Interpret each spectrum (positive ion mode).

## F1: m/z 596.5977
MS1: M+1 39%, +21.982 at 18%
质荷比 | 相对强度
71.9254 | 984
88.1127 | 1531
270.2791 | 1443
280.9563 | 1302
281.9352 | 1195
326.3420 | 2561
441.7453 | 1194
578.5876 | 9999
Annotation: C38H78NO3+; most likely C38H77NO3 as [M+H]+. No structure assigned. Confidence 0.97. Eluted at 1060 s. CE 30.
Peaks:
  578.5876 C38H76NO2+ (loss of H2O)
  326.3420 C21H44NO+
  270.2791 C17H36NO+
  88.1127 C5H14N+

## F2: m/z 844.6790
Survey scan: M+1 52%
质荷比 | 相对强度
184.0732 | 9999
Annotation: Fragments are those of a phosphatidylcholine. Mass fits PC 40:1, C48H94NO8P, as [M+H]+. Eluted at 1077 s. CE 30.
Peaks:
  184.0732 C5H15NO4P+

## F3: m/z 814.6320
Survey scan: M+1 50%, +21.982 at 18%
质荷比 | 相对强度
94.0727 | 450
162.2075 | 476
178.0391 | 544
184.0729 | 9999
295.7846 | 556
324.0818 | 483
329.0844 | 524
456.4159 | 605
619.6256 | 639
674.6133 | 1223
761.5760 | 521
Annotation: Fragments are those of a phosphatidylcholine. Mass fits PC 38:2, C46H88NO8P, as [M+H]+. Sum composition; the individual chains are not resolved. Eluted at 1081 s. CE 30.
Peaks:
  184.0729 C5H15NO4P+

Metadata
Organism or sample type: Caenorhabditis elegans
Acquired on: Thermo Orbitrap ID-X Tribrid
Medium: NGM plates with OP50, 51 mM NaCl
Time: day 1 adult
Material: whole worms (day 1 adults)
Genotype: osm-8(dr170) mutant
Method: positive mode lipidomics, C18
Sample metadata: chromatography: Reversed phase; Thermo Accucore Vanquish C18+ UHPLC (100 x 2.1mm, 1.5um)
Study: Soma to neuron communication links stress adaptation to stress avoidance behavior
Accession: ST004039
